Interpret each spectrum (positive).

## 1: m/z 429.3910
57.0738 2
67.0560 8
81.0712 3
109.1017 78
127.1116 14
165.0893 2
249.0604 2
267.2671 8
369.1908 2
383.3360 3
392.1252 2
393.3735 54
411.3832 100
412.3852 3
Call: C26H53O4+; most likely C26H52O4 as [M+H]+. No structure assigned. Class: Fatty Acyls. Confidence 1.00. tR 278 s.
Fragment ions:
109.1017: C8H13+
127.1116: C8H15O+
267.2671: C18H35O+ (loss of C8H18O3)
393.3735: C26H49O2+ (loss of 2 H2O)
411.3832: C26H51O3+ (loss of H2O)

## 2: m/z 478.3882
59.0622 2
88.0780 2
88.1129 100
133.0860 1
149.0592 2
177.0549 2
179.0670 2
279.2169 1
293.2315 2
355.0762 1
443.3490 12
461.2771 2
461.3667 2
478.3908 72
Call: Ion formula C29H52NO4+; adduct and structure open. Confidence 0.97. tR 298 s.
Fragment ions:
88.1129: C5H14N+
478.3908: C29H52NO4+ precursor

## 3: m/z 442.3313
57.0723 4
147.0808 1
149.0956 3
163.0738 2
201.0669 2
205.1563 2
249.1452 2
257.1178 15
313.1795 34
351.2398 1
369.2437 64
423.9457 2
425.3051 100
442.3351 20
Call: Ion formula C28H44NO3+; adduct and structure open. Confidence 0.98. tR 308 s.
Fragment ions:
257.1178: C16H17O3+ (loss of C12H27N)
313.1795: C20H25O3+ (loss of C8H19N)
369.2437: C24H33O3+ (loss of C4H11N)
425.3051: C28H41O3+ (loss of NH3)
442.3351: C28H44NO3+ precursor

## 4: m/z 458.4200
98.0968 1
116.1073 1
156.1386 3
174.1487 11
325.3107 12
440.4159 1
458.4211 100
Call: C27H56NO4+; most likely C27H55NO4 as [M+H]+. No structure assigned. Class: Fatty Acyls. Confidence 0.94. tR 314 s.
Chance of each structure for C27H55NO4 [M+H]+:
CCCCCCCCCCCCCCCCCC(=O)OC(C)CN(CC(C)O)CC(C)O (in silico), p=0.10
not listed, p=0.90
Fragment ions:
98.0968: C6H12N+
116.1073: C6H14NO+
156.1386: C9H18NO+
174.1487: C9H20NO2+
325.3107: C21H41O2+ (loss of C6H15NO2)
458.4211: C27H56NO4+ precursor

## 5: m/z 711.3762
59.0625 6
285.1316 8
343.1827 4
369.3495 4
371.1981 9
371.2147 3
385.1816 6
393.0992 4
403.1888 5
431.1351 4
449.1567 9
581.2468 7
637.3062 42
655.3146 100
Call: Ion C39H48FN8O4+; neutral C39H47FN8O4, RDBE 20; structure open. tR 321 s.
Fragment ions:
285.1316: C10H17N6O4+
449.1567: C30H22FO3+
581.2468: C31H30FN8O3+ (loss of C8H18O)
637.3062: C35H38FN8O3+ (loss of C4H10O)
655.3146: C35H40FN8O4+ (loss of C4H8)

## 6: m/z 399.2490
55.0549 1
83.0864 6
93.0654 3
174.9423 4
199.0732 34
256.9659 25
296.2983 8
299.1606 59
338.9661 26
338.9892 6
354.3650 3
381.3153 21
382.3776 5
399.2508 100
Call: [M+H]+ of C18H39O7P: Tri(butoxyethyl)phosphate, CCCCOCCOP(=O)(OCCOCCCC)OCCOCCCC, or an isomer much like it. Class: Organic phosphoric acids and derivatives. Confidence 0.92. tR 336 s.
Chance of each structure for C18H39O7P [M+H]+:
Tri(butoxyethyl)phosphate, CCCCOCCOP(=O)(OCCOCCCC)OCCOCCCC, p=0.47
not listed, p=0.53
Fragment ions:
83.0864: C6H11+
199.0732: C6H16O5P+
299.1606: C12H28O6P+ (loss of C6H12O)
399.2508: C18H40O7P+ precursor

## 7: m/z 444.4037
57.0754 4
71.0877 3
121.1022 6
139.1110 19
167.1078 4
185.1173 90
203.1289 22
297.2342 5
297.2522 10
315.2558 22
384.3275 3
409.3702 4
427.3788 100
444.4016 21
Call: C26H54NO4+; most likely C26H50O4 as [M+NH4]+. No structure assigned. Confidence 0.99. tR 337 s.
Chance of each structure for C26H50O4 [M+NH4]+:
Dioctyl sebacate, CCCCCCCCOC(=O)CCCCCCCCC(=O)OCCCCCCCC, p=0.30
bis (2ethylhexyl) sebacate, CCCCC(CC)COC(=O)CCCCCCCCC(=O)OCC(CC)CCCC, p=0.09
bis(6-methylheptyl) decanedioate, CC(C)CCCCCOC(=O)CCCCCCCCC(=O)OCCCCCC(C)C, p=0.07
not listed, p=0.54
Fragment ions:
121.1022: C9H13+
139.1110: C9H15O+
185.1173: C10H17O3+
203.1289: C10H19O4+
315.2558: C18H35O4+ (loss of C8H19N)
427.3788: C26H51O4+ (loss of NH3)
444.4016: C26H54NO4+ precursor

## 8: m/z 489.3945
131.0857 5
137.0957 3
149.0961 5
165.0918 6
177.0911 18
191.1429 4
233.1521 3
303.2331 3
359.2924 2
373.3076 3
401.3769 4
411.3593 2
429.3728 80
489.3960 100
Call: Ion formula C31H53O4+; adduct and structure open. Confidence 0.98. tR 344 s.
Fragment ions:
131.0857: C10H11+
149.0961: C10H13O+
165.0918: C10H13O2+
177.0911: C11H13O2+
191.1429: C13H19O+
401.3769: C28H49O+ (loss of C3H4O3)
429.3728: C29H49O2+ (loss of C2H4O2)
489.3960: C31H53O4+ precursor

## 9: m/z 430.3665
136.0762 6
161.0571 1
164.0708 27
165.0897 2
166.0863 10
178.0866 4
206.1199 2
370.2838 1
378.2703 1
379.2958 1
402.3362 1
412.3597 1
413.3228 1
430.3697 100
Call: Ion formula probably C28H48NO2+. Confidence 0.84. tR 372 s.
Fragment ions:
136.0762: C8H10NO+
164.0708: C9H10NO2+
166.0863: C9H12NO2+
178.0866: C10H12NO2+
402.3362: C26H44NO2+ (loss of C2H4)
430.3697: C28H48NO2+ precursor

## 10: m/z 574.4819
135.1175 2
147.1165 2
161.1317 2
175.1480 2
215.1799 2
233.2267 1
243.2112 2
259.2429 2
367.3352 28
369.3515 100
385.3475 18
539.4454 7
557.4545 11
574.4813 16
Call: C36H64NO4+; most likely C36H60O4 as [M+NH4]+. No structure assigned. Class: Steroids and steroid derivatives. Confidence 0.93. tR 394 s.
Chance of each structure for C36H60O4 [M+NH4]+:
CC(C)CCCC(C)C1CCC2C3CC=C4CC(OC(=O)CCCCCCCC(=O)O)CCC4(C)C3CCC12C, p=0.47
CC(C)CCCC(C)C1CCC2C3CC=C4CC(O)(OCCCCCC(=O)CCC=O)CCC4(C)C3CCC12C, p=0.04
COC(=O)CC(CC(C)C)C(=O)OC1CCC2(C)C(=CCC3C2CCC2(C)C(C(C)CCCC(C)C)CCC32)C1, p=0.03
not listed, p=0.46
Fragment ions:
367.3352: C27H43+
369.3515: C27H45+
385.3475: C27H45O+ (loss of C9H19NO3)
539.4454: C36H59O3+ (loss of H2O + NH3)
557.4545: C36H61O4+ (loss of NH3)
574.4813: C36H64NO4+ precursor

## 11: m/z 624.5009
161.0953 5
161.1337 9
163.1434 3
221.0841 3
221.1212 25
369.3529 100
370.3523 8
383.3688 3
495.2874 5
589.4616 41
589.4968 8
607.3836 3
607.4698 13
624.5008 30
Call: Ion formula C40H66NO4+; adduct and structure open. Class: Steroids and steroid derivatives. Confidence 0.98. tR 401 s.
Fragment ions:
161.1337: C12H17+
221.1212: C16H15N+•
369.3529: C27H45+
589.4616: C40H61O3+ (loss of H2O + NH3)
607.4698: C40H63O4+ (loss of NH3)
624.5008: C40H66NO4+ precursor

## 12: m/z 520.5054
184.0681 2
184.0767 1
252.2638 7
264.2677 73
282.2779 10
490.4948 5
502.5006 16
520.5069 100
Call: Ion formula C34H66NO2+; adduct and structure open. Class: Sphingolipids. Confidence 1.00. tR 415 s.
Fragment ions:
264.2677: C18H34N+
282.2779: C18H36NO+
502.5006: C34H64NO+ (loss of H2O)
520.5069: C34H66NO2+ precursor

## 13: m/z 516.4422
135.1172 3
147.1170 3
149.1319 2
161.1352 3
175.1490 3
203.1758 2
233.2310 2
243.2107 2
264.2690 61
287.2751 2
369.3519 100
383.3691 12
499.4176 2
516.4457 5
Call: The ion is best explained as C33H58NO3+. tR 428 s.
Fragment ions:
264.2690: C18H34N+
369.3519: C27H45+ (loss of C6H13NO3)
383.3691: C28H47+ (loss of C5H11NO3)
516.4457: C33H58NO3+ precursor

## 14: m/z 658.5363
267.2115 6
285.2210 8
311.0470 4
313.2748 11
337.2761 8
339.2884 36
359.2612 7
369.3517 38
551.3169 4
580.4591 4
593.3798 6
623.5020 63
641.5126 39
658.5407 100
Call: Ion formula probably C41H72NO5+. tR 445 s.
Fragment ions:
267.2115: C20H27+
285.2210: C20H29O+
313.2748: C19H37O3+
337.2761: C21H37O3+
339.2884: C21H39O3+
369.3517: C27H45+
623.5020: C41H67O4+ (loss of H2O + NH3)
641.5126: C41H69O5+ (loss of NH3)
658.5407: C41H72NO5+ precursor

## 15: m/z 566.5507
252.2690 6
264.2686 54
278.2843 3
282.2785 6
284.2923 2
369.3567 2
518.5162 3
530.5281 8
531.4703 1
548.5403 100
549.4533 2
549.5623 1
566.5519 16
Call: ceramide; Cer 18:1;O2/18:0; C36H71NO3; [M+H]+. tR 448 s.
Fragment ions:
252.2690: C17H34N+
264.2686: C18H34N+
282.2785: C18H36NO+
530.5281: C36H68NO+ (loss of 2 H2O)
548.5403: C36H70NO2+ (loss of H2O)
566.5519: C36H72NO3+ precursor

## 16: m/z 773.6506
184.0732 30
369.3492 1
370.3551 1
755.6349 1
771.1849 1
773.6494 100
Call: sphingomyelin; SM 39:1;O2; C44H89N2O6P; [M+H]+. tR 450 s.
Fragment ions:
184.0732: C5H15NO4P+
773.6494: C44H90N2O6P+ precursor

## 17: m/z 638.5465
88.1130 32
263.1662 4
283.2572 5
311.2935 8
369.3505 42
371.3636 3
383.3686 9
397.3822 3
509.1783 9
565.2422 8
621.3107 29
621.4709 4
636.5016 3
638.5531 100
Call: Ion formula C42H72NO3+; adduct and structure open. Class: Steroids and steroid derivatives. Confidence 0.97. tR 454 s.
Fragment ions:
263.1662: C16H23O3+
311.2935: C20H39O2+
369.3505: C27H45+
383.3686: C28H47+
397.3822: C29H49+
638.5531: C42H72NO3+ precursor

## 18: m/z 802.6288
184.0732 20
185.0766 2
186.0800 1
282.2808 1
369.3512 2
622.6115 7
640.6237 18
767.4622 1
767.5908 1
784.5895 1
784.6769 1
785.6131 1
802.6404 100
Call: Fragments are those of a phosphatidylcholine. Mass fits PC 37:1, C45H88NO8P, as [M+H]+. tR 461 s.
Fragment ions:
184.0732: C5H15NO4P+
369.3512: C27H45+
622.6115: C40H80NO3+ (loss of C5H9O5P)
640.6237: C40H82NO4+ (loss of C5H7O4P)
785.6131: C45H86O8P+ (loss of NH3)
802.6404: C45H89NO8P+ precursor

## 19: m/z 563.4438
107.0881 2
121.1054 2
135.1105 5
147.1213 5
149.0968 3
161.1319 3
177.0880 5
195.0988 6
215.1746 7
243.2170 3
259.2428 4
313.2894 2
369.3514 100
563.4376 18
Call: Ion formula C38H59O3+; adduct and structure open. Another ion of the same compound would help confirm this. Confidence 0.95. tR 461 s.
Fragment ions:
259.2428: C19H31+
369.3514: C27H45+ (loss of C11H14O3)

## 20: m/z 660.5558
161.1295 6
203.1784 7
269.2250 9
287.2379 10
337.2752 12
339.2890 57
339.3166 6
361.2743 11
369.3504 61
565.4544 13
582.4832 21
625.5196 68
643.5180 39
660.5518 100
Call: The ion is best explained as C41H74NO5+. tR 462 s.
Fragment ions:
287.2379: C20H31O+
337.2752: C21H37O3+
339.2890: C21H39O3+
361.2743: C23H37O3+
369.3504: C27H45+
625.5196: C41H69O4+ (loss of H2O + NH3)
660.5518: C41H74NO5+ precursor

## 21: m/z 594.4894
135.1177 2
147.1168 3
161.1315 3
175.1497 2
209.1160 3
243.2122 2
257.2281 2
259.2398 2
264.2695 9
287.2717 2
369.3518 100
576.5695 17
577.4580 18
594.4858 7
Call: C39H64NO3+; most likely C39H60O3 as [M+NH4]+. No structure assigned. Confidence 0.98. tR 480 s.
Chance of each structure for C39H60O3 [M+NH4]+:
CC(C)CCCC(C)C1CCC2C3CC=C4CC(OC(=O)CCCCCOc5ccccc5)CCC4(C)C3CCC12C, p=0.21
CCCCCOc1ccc(C(=O)OC2CCC3(C)C(=CCC4C3CCC3(C)C(C(C)CCCC(C)C)CCC43)C2)cc1, p=0.19
CCCCCCCCC1CCC2C3CC=C4CC(OC(=O)Oc5ccc(CCCCC)cc5)CCC4(C)C3CCC12C, p=0.14
not listed, p=0.46
Fragment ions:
264.2695: C18H34N+
369.3518: C27H45+
594.4858: C39H64NO3+ precursor

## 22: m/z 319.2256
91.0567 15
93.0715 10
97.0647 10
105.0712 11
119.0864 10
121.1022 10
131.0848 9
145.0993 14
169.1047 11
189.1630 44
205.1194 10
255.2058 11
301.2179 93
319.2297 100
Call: Ion formula C20H31O3+; adduct and structure open. Confidence 1.00. tR 482 s.
Fragment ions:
97.0647: C6H9O+
105.0712: C8H9+
119.0864: C9H11+
121.1022: C9H13+ (loss of C11H18O3)
131.0848: C10H11+ (loss of C10H20O3)
189.1630: C14H21+ (loss of C6H10O3)
301.2179: C20H29O2+ (loss of H2O)
319.2297: C20H31O3+ precursor

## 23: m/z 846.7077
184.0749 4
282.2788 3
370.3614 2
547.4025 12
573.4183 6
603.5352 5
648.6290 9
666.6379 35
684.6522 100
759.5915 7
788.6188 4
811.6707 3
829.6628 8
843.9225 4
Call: C48H96NO10+; most likely C48H95NO10 as [M+H]+. No structure assigned. Class: Sphingolipids. Confidence 0.94. tR 486 s.
Fragment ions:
184.0749: C12H10NO+
648.6290: C42H82NO3+ (loss of C6H14O7)
666.6379: C42H84NO4+ (loss of C6H12O6)
684.6522: C42H86NO5+ (loss of C6H10O5)

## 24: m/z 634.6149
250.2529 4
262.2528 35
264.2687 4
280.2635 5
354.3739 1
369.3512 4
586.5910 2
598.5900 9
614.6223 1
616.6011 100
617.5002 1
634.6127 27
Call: C41H80NO3+; most likely C41H79NO3 as [M+H]+. No structure assigned. Confidence 0.99. tR 502 s.
Fragment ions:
250.2529: C17H32N+
262.2528: C18H32N+
280.2635: C18H34NO+
598.5900: C41H76NO+ (loss of 2 H2O)
616.6011: C41H78NO2+ (loss of H2O)
634.6127: C41H80NO3+ precursor

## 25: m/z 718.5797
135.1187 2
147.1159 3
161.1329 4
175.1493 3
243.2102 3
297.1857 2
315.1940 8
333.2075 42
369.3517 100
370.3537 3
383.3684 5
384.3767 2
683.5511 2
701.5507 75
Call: C47H76NO4+; most likely C47H72O4 as [M+NH4]+. No structure assigned. Confidence 0.94. tR 503 s.
Chance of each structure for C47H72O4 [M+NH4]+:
CCCCC1CCC(c2ccc(OC(=O)CCC(=O)OC3CCC4(C)C(=CCC5C4CCC4(C)C(C(C)CCCC(C)C)CCC54)C3)cc2)CC1, p=0.15
CC(C)CCCC(C)C1CCC2C3CC=C4CC(OC(=O)CCCC=CCC5C=CC(=O)C5=CC=CCCCCCO)CCC4(C)C3CCC12C (in silico), p=0.05
not listed, p=0.80
Fragment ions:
315.1940: C20H27O3+
333.2075: C20H29O4+
369.3517: C27H45+
383.3684: C28H47+
701.5507: C47H73O4+ (loss of NH3)

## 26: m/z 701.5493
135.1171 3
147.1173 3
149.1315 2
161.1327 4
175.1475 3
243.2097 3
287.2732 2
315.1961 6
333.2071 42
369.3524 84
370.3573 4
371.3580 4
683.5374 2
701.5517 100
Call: Ion formula C47H73O4+; adduct and structure open. Class: Steroids and steroid derivatives. Confidence 0.91. tR 506 s.
Fragment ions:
147.1173: C11H15+
161.1327: C12H17+
315.1961: C20H27O3+
333.2071: C20H29O4+
369.3524: C27H45+
701.5517: C47H73O4+ precursor

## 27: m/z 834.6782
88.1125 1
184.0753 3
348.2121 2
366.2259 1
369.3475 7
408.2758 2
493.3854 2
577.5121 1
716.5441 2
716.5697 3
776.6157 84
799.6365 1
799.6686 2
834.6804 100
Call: Lipid HexCer 42:1;O2 (C48H93NO8, [M+Na]+); chains and positions are not fixed. Another ion of the same compound would help confirm this. Confidence 0.93. tR 509 s.

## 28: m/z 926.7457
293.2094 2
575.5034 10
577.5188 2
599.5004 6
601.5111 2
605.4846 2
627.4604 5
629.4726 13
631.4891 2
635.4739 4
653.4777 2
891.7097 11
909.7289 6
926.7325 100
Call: Ion formula C55H101NNaO8+; adduct and structure open. Another ion of the same compound would help confirm this. Confidence 0.95. tR 515 s.
Fragment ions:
293.2094: C16H30NaO3+
599.5004: C37H68NaO4+
601.5111: C38H67NO4+•
627.4604: C37H64NaO6+
629.4726: C37H66NaO6+
631.4891: C37H68NaO6+
653.4777: C39H66NaO6+

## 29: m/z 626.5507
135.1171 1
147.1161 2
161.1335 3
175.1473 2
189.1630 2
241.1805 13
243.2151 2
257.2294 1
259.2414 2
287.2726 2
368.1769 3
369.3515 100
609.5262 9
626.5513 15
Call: Formula C41H68O3 ([M+NH4]+), rings plus double bonds: 8. No structure assigned. tR 531 s.
Fragment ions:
241.1805: C14H25O3+
369.3515: C27H45+
609.5262: C41H69O3+ (loss of NH3)
626.5513: C41H72NO3+ precursor

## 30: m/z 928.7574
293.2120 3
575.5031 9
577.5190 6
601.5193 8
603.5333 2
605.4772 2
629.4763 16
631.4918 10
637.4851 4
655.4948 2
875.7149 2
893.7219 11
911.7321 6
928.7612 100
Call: Ion formula C55H103NNaO8+; adduct and structure open. Another ion of the same compound would help confirm this. Confidence 0.94. tR 532 s.
Fragment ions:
293.2120: C18H29O3+
629.4763: C37H66NaO6+
655.4948: C39H68NaO6+
911.7321: C55H100NaO8+ (loss of NH3)
928.7612: C55H103NNaO8+ precursor

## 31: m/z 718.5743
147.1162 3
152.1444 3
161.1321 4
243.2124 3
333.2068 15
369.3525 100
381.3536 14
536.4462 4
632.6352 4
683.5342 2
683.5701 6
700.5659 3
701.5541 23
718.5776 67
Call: C47H76NO4+; most likely C47H72O4 as [M+NH4]+. No structure assigned. Class: Steroids and steroid derivatives. Confidence 0.93. tR 539 s.
Chance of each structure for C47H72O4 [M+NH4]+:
CCCCC1CCC(c2ccc(OC(=O)CCC(=O)OC3CCC4(C)C(=CCC5C4CCC4(C)C(C(C)CCCC(C)C)CCC54)C3)cc2)CC1, p=0.15
CC(C)CCCC(C)C1CCC2C3CC=C4CC(OC(=O)CCCC=CCC5C=CC(=O)C5=CC=CCCCCCO)CCC4(C)C3CCC12C (in silico), p=0.05
not listed, p=0.80
Fragment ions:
333.2068: C20H29O4+
369.3525: C27H45+
381.3536: C28H45+
536.4462: C36H58NO2+ (loss of C11H18O2)
701.5541: C47H73O4+ (loss of NH3)
718.5776: C47H76NO4+ precursor

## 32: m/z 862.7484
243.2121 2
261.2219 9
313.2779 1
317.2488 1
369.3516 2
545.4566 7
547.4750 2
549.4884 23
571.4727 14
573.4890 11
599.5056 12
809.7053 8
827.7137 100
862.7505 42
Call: C53H100NO7+; most likely C53H96O7 as [M+NH4]+. No structure assigned. Confidence 0.94. tR 540 s.
Fragment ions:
261.2219: C18H29O+
545.4566: C35H61O4+
549.4884: C35H65O4+
573.4890: C37H65O4+
809.7053: C53H93O5+ (loss of 2 H2O + NH3)
827.7137: C53H95O6+ (loss of H2O + NH3)
862.7505: C53H100NO7+ precursor

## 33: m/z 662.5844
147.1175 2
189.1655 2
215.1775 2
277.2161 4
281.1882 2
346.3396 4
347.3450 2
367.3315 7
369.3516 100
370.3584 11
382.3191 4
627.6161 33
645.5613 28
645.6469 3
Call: Lipid: CE 18:4 (C45H72O2, [M+NH4]+). tR 544 s.
Fragment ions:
277.2161: C18H29O2+
369.3516: C27H45+
370.3584: C27H46+•
645.5613: C45H73O2+ (loss of NH3)

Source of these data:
Source: Rattus norvegicus
Sample metadata: time: 52 weeks of diet; genotype: high capacity runner; feeding state: Fast; material: plasma; treatment: caloric restriction 40%; method: reversed phase LC-QTOF
Project: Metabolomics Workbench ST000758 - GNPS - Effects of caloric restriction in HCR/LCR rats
